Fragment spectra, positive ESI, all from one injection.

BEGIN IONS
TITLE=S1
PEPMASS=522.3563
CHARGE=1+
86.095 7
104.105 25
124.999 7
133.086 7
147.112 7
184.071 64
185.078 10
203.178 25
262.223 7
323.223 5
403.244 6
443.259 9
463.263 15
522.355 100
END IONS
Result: lysophosphatidylcholine; LPC 18:1; C26H52NO7P; [M+H]+. Observed at 363 s.
Peak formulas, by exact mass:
86.095 = C5H12N+
104.105 = C5H14NO+
124.999 = C2H6O4P+
184.071 = C5H15NO4P+
203.178 = C15H23+
522.355 = precursor

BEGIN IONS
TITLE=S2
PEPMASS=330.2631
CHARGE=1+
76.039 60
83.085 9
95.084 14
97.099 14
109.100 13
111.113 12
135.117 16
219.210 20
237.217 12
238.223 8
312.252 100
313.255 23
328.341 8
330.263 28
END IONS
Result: C18H35NO4, [M+H]+: 3-hydroxyhexadecanoyl glycine or an isomer (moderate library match). CCCCCCCCCCCCCC(O)CC(=O)NCC(=O)O Branching and double-bond position are not determined by this spectrum. Observed at 363 s.
Peak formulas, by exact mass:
76.039 = C2H6NO2+
83.085 = C6H11+
95.084 = C7H11+
97.099 = C7H13+
109.100 = C8H13+
135.117 = C10H15+
219.210 = C16H27+
312.252 = C18H34NO3+ loss of H2O
330.263 = precursor

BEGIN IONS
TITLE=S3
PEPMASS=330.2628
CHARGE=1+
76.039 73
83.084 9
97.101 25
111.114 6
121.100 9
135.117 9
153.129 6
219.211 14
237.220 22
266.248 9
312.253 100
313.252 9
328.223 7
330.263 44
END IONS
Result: C18H35NO4, [M+H]+: 3-hydroxyhexadecanoyl glycine or an isomer (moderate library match). CCCCCCCCCCCCCC(O)CC(=O)NCC(=O)O The spectrum does not place double bonds or branches. Observed at 364 s.
Peak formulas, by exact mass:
76.039 = C2H6NO2+
83.084 = C6H11+
97.101 = C7H13+
121.100 = C9H13+
135.117 = C10H15+
237.220 = C16H29O+ loss of C2H7NO3
266.248 = C17H32NO+ loss of CH2O2 + H2O
312.253 = C18H34NO3+ loss of H2O
330.263 = precursor

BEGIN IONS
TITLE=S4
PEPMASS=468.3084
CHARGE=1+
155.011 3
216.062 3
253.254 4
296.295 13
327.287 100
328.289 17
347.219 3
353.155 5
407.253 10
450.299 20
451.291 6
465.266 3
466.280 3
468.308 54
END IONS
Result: LPE 17:0, C22H46NO7P, [M+H]+; lysophosphatidylethanolamine by its class-specific fragments. Branching and the place of the chain on the backbone are not determined. Observed at 366 s.
Peak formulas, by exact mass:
296.295 = C19H38NO+
327.287 = C20H39O3+
407.253 = C20H40O6P+ loss of C2H7NO
468.308 = precursor

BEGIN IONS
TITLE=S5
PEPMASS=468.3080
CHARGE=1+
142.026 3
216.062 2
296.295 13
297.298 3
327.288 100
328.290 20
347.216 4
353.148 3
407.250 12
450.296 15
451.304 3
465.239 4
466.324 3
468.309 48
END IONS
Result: Lipid: LPE 17:0 (C22H46NO7P, [M+H]+). Observed at 367 s.
Peak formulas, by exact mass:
327.288 = C20H39O3+
407.250 = C20H40O6P+ loss of C2H7NO
450.296 = C22H45NO6P+ loss of H2O
468.309 = precursor

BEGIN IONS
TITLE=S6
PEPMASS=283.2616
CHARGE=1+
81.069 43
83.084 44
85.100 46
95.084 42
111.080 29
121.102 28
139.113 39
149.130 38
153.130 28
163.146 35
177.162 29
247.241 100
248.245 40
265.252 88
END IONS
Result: Ion formula C18H35O2+; adduct and structure open. Estimated probability 1.00. Observed at 388 s.
Peak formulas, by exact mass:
81.069 = C6H9+
83.084 = C6H11+
85.100 = C6H13+
95.084 = C7H11+
111.080 = C7H11O+
121.102 = C9H13+
247.241 = C18H31+ loss of 2 H2O
265.252 = C18H33O+ loss of H2O

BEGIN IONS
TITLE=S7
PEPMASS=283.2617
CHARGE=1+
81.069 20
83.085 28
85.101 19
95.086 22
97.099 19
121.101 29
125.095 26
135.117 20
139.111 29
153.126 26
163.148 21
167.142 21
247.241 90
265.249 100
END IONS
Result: Ion formula C18H35O2+; adduct and structure open. Estimated probability 1.00. Observed at 388 s.
Peak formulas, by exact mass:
81.069 = C6H9+
83.085 = C6H11+
85.101 = C6H13+
95.086 = C7H11+
121.101 = C9H13+
125.095 = C8H13O+
135.117 = C10H15+
139.111 = C9H15O+
153.126 = C10H17O+
167.142 = C11H19O+
247.241 = C18H31+ loss of 2 H2O
265.249 = C18H33O+ loss of H2O

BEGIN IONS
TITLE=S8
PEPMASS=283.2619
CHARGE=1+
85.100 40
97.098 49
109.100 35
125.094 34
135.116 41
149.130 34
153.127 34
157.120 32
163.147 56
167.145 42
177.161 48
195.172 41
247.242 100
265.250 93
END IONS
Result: Ion formula C18H35O2+; adduct and structure open. Estimated probability 1.00. Observed at 389 s.
Peak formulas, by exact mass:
85.100 = C6H13+
109.100 = C8H13+
125.094 = C8H13O+
135.116 = C10H15+
149.130 = C11H17+
153.127 = C10H17O+
157.120 = C9H17O2+
195.172 = C13H23O+ loss of C5H12O
247.242 = C18H31+ loss of 2 H2O
265.250 = C18H33O+ loss of H2O

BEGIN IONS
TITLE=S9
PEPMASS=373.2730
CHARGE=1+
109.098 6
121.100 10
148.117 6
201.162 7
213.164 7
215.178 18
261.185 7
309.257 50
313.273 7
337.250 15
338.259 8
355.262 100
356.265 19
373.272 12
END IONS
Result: Ion formula C24H37O3+; adduct and structure open. Estimated probability 1.00. Observed at 395 s.
Peak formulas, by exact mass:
121.100 = C9H13+
201.162 = C15H21+
213.164 = C16H21+
215.178 = C16H23+
261.185 = C17H25O2+
309.257 = C23H33+ loss of CH2O2 + H2O
337.250 = C24H33O+ loss of 2 H2O
355.262 = C24H35O2+ loss of H2O
373.272 = precursor

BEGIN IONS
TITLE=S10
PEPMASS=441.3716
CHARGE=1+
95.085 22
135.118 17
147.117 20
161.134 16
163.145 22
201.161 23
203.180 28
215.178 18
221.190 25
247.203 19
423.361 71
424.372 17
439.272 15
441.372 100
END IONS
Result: Ion formula C30H49O2+; adduct and structure open. Class: Prenol lipids. Estimated probability 1.00. Observed at 396 s.
Peak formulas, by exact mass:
95.085 = C7H11+
147.117 = C11H15+
201.161 = C15H21+
215.178 = C16H23+
247.203 = C17H27O+
423.361 = C30H47O+ loss of H2O
441.372 = precursor

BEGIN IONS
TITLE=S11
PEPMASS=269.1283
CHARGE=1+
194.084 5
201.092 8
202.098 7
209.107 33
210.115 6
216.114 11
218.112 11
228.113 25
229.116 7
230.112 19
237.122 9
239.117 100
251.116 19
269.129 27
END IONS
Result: Ion C16H17N2O2+; neutral C16H16N2O2, RDBE 10; structure open. Observed at 396 s.
Peak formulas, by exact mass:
209.107 = C14H13N2+ loss of C2H4O2
239.117 = C15H15N2O+ loss of CH2O
251.116 = C16H15N2O+ loss of H2O
269.129 = precursor

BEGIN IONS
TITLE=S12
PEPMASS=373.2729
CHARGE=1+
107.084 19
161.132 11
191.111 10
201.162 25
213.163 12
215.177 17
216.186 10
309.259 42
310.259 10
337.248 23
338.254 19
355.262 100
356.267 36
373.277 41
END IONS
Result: Ion formula C24H37O3+; adduct and structure open. Estimated probability 1.00. Observed at 397 s.
Peak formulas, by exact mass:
107.084 = C8H11+
161.132 = C12H17+
201.162 = C15H21+
213.163 = C16H21+
215.177 = C16H23+
337.248 = C24H33O+ loss of 2 H2O
355.262 = C24H35O2+ loss of H2O

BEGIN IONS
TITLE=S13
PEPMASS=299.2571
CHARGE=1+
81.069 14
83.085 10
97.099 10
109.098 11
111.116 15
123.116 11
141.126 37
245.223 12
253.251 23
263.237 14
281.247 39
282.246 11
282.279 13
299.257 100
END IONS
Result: Ion formula C18H35O3+; adduct and structure open. Estimated probability 1.00. Observed at 398 s.
Peak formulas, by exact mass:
81.069 = C6H9+
83.085 = C6H11+
97.099 = C7H13+
111.116 = C8H15+
123.116 = C9H15+
141.126 = C9H17O+
245.223 = C18H29+ loss of 3 H2O
253.251 = C17H33O+ loss of CH2O2
263.237 = C18H31O+ loss of 2 H2O
281.247 = C18H33O2+ loss of H2O
299.257 = precursor

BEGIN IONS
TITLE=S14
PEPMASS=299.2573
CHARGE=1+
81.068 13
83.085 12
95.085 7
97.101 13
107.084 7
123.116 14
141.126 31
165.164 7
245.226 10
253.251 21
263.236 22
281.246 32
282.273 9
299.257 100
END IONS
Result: Ion formula C18H35O3+; adduct and structure open. Estimated probability 1.00. Observed at 399 s.
Peak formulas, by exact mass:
81.068 = C6H9+
83.085 = C6H11+
95.085 = C7H11+
97.101 = C7H13+
107.084 = C8H11+
123.116 = C9H15+
141.126 = C9H17O+
245.226 = C18H29+ loss of 3 H2O
253.251 = C17H33O+ loss of CH2O2
263.236 = C18H31O+ loss of 2 H2O
281.246 = C18H33O2+ loss of H2O
299.257 = precursor

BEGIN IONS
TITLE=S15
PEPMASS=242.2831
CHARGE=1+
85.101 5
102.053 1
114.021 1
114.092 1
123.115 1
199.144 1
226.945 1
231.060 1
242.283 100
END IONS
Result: Ion formula C16H36N+; adduct and structure open. Estimated probability 1.00. Observed at 403 s.
Peak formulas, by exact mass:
85.101 = C6H13+
242.283 = precursor

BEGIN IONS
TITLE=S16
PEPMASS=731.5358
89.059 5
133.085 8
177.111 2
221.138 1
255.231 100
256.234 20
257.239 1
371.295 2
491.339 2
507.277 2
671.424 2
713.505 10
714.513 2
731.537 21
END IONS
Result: Unknown. Observed at 413 s.

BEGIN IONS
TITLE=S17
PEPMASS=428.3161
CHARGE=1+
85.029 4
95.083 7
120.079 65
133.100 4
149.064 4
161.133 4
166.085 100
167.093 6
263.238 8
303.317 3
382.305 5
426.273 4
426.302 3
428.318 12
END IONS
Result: [M+H]+ of C27H41NO3. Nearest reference: FA 18:2 amide of phenylalanine; the fit is partial. Observed at 436 s.
Peak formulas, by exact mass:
120.079 = C8H10N+
166.085 = C9H12NO2+
382.305 = C26H40NO+ loss of CH2O2

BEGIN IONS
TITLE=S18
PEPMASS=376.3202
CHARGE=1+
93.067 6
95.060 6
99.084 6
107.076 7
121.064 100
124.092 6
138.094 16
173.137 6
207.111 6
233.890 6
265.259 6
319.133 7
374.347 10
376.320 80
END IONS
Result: Ion formula C24H42NO2+; adduct and structure open. Estimated probability 0.99. Observed at 440 s.
Peak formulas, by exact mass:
121.064 = C8H9O+
376.320 = precursor

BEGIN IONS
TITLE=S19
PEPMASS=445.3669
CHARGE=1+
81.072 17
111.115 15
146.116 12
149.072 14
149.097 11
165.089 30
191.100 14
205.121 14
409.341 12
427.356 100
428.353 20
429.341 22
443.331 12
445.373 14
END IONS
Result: Ion formula C29H49O3+; adduct and structure open. Estimated probability 0.93. Observed at 447 s.
Peak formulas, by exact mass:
111.115 = C8H15+
165.089 = C10H13O2+
205.121 = C13H17O2+
409.341 = C29H45O+ loss of 2 H2O
427.356 = C29H47O2+ loss of H2O

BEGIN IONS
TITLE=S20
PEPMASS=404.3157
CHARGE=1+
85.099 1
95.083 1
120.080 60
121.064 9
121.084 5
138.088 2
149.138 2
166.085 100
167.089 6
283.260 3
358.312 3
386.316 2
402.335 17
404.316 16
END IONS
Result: [M+H]+, C25H41NO3, CCCCCCCCCCCCCCCC(=O)NC(Cc1ccccc1)C(=O)O, Phe-C16:0 [level 2] The isomer PABA-C18:0 fits about as well. Observed at 451 s.
Peak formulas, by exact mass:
85.099 = C6H13+
120.080 = C8H10N+
166.085 = C9H12NO2+
283.260 = C18H35O2+
404.316 = precursor

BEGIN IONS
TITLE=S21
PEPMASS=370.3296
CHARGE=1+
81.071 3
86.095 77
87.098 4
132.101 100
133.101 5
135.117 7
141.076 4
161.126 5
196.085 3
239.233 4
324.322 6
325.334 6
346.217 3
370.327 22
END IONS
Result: Likely formula C22H43NO3 ([M+H]+, ion C22H44NO3+). Estimated probability 0.96. Observed at 452 s.
Peak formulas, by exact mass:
86.095 = C5H12N+
132.101 = C6H14NO2+
133.101 = C10H13+
324.322 = C21H42NO+ loss of CH2O2
370.327 = precursor
Ranked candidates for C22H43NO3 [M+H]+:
Leu-C16:0, CCCCCCCCCCCCCCCC(=O)NC(CC(C)C)C(=O)O 0.39
N-Palmitoyl isoleucine, CCCCCCCCCCCCCCCC(=O)NC(C(=O)O)C(C)CC 0.15
something else 0.46

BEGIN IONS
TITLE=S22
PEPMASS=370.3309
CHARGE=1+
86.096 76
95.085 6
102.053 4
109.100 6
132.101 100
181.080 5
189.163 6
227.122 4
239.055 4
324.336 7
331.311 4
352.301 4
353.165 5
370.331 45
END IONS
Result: Formula C22H43NO3, ion [M+H]+. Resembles Leu-C16:0 (C(CCCCCC)CCCCCCCCC(=O)NC(CC(C)C)C(=O)O) but not peak for peak; possibly an isomer. The spectrum does not place double bonds or branches. Observed at 453 s.
Peak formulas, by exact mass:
86.096 = C5H12N+
95.085 = C7H11+
109.100 = C8H13+
132.101 = C6H14NO2+
370.331 = precursor

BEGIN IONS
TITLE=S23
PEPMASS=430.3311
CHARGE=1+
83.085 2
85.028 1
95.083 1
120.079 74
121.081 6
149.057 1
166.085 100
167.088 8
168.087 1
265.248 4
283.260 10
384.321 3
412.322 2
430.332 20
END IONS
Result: Likely formula C27H43NO3 ([M+H]+, ion C27H44NO3+). Class: Carboxylic acids and derivatives. Estimated probability 0.98. Observed at 457 s.
Peak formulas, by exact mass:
120.079 = C8H10N+
166.085 = C9H12NO2+
283.260 = C18H35O2+
430.332 = precursor

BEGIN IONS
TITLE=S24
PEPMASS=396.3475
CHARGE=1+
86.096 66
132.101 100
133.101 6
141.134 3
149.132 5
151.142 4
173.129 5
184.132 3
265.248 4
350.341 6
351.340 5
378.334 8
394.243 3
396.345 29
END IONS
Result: Tentative: FA 18:1 amide of leucine (C24H45NO3, [M+H]+). The chain is known only by its carbons and double bonds. Observed at 458 s.
Peak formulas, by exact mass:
86.096 = C5H12N+
132.101 = C6H14NO2+
350.341 = C23H44NO+ loss of CH2O2
378.334 = C24H44NO2+ loss of H2O
396.345 = precursor

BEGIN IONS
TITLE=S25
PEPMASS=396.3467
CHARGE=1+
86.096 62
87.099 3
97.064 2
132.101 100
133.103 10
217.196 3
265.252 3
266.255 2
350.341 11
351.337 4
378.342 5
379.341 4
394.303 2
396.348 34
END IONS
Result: [M+H]+ of C24H45NO3. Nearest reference: FA 18:1 amide of leucine; the fit is partial. Observed at 459 s.
Peak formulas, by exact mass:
86.096 = C5H12N+
97.064 = C6H9O+
132.101 = C6H14NO2+
265.252 = C18H33O+
350.341 = C23H44NO+ loss of CH2O2
396.348 = precursor

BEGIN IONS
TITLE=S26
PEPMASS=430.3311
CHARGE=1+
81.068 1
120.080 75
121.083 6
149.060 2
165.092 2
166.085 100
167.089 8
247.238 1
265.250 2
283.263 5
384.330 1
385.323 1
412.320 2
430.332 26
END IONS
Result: Likely formula C27H43NO3 ([M+H]+, ion C27H44NO3+). Estimated probability 0.98. Observed at 460 s.
Peak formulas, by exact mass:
120.080 = C8H10N+
166.085 = C9H12NO2+
283.263 = C18H35O2+
430.332 = precursor

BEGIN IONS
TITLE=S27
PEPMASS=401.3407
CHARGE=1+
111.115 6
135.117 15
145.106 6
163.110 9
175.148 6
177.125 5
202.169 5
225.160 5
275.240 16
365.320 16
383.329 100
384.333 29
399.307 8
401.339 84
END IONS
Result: Ion formula C27H45O2+; adduct and structure open. Estimated probability 1.00. Observed at 465 s.
Peak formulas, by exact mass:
135.117 = C10H15+
163.110 = C11H15O+
175.148 = C13H19+
177.125 = C12H17O+
365.320 = C27H41+ loss of 2 H2O
383.329 = C27H43O+ loss of H2O
401.339 = precursor

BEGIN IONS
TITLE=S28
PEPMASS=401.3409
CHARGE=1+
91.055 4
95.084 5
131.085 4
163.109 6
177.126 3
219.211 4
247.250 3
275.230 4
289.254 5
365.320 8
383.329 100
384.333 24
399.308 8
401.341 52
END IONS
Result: Ion formula C27H45O2+; adduct and structure open. Estimated probability 1.00. Observed at 467 s.
Peak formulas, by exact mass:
91.055 = C7H7+
95.084 = C7H11+
365.320 = C27H41+ loss of 2 H2O
383.329 = C27H43O+ loss of H2O
401.341 = precursor

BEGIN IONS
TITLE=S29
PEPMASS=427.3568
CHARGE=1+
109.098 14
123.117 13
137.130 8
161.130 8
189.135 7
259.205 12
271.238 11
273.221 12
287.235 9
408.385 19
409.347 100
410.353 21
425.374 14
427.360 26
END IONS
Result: Ion formula C29H47O2+; adduct and structure open. Estimated probability 0.98. Observed at 470 s.
Peak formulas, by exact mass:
123.117 = C9H15+
161.130 = C12H17+
259.205 = C18H27O+
273.221 = C19H29O+
287.235 = C20H31O+
409.347 = C29H45O+ loss of H2O

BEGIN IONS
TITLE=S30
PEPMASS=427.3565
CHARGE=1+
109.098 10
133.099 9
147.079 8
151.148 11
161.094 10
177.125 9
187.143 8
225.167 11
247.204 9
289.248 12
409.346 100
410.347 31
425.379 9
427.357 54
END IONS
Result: Ion formula C29H47O2+; adduct and structure open. Estimated probability 0.98. Observed at 473 s.
Peak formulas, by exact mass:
147.079 = C10H11O+
151.148 = C11H19+
161.094 = C11H13O+
177.125 = C12H17O+
247.204 = C17H27O+
289.248 = C20H33O+
409.346 = C29H45O+ loss of H2O
427.357 = precursor

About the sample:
Species: Homo sapiens
MS platform: maXis
Study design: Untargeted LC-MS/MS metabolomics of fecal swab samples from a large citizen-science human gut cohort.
Clinical group: unhealthy (not otherwise specified)
Extract: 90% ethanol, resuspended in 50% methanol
Material: feces
Dataset: AmericanGut3K dataset
Keywords: Fecal
